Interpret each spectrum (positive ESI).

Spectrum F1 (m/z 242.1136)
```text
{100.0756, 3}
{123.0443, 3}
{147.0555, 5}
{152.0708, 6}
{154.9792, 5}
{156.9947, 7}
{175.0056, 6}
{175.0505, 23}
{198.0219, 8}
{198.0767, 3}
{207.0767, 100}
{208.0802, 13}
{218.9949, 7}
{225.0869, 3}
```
Composition C10H16N3O4+; not identified further. Confidence 0.98. Elutes at 0.8 min.
Peaks:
147.0555 C8H7N2O+ (C2H9NO3 lost)
152.0708 C8H10NO2+ (C2H6N2O2 lost)
175.0505 C9H7N2O2+ (CH9NO2 lost)
207.0767 C10H11N2O3+ (H2O + NH3 lost)

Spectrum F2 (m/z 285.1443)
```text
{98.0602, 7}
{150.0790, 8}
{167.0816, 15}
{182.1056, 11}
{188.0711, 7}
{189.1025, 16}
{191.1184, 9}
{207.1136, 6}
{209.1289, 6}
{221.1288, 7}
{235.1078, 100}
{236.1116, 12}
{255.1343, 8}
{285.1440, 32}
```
Ion C13H21N2O5+, likely [M+H]+ of C13H20N2O5; structure open. Confidence 0.95. Elutes at 0.9 min.
Peaks:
98.0602 C5H8NO+ (C8H13NO4 lost)
167.0816 C8H11N2O2+ (C5H10O3 lost)
182.1056 C9H14N2O2+•
188.0711 C11H10NO2+ (C2H11NO3 lost)
189.1025 C11H13N2O+ (C2H8O4 lost)
191.1184 C11H15N2O+ (C2H6O4 lost)
207.1136 C11H15N2O2+ (C2H6O3 lost)
209.1289 C11H17N2O2+ (C2H4O3 lost)
221.1288 C12H17N2O2+ (CH2O2 + H2O lost)
235.1078 C12H15N2O3+ (CH6O2 lost)
255.1343 C12H19N2O4+ (CH2O lost)
285.1440 C13H21N2O5+ precursor

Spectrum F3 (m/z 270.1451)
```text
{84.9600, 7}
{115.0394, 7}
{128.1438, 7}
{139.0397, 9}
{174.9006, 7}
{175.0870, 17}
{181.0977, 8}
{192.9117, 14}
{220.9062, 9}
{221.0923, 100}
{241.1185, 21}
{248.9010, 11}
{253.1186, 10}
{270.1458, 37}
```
Tentative composition C12H20N3O4+. Confidence 0.59. Elutes at 0.8 min.
Peaks:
115.0394 C5H7O3+ (C7H13N3O lost)
128.1438 C8H18N+ (C4H2N2O4 lost)
139.0397 C7H7O3+ (C5H13N3O lost)
175.0870 C10H11N2O+ (C2H9NO3 lost)
181.0977 C9H13N2O2+ (C3H7NO2 lost)
221.0923 C11H13N2O3+ (CH7NO lost)
241.1185 C11H17N2O4+ (CH3N lost)
253.1186 C12H17N2O4+ (NH3 lost)
270.1458 C12H20N3O4+ precursor
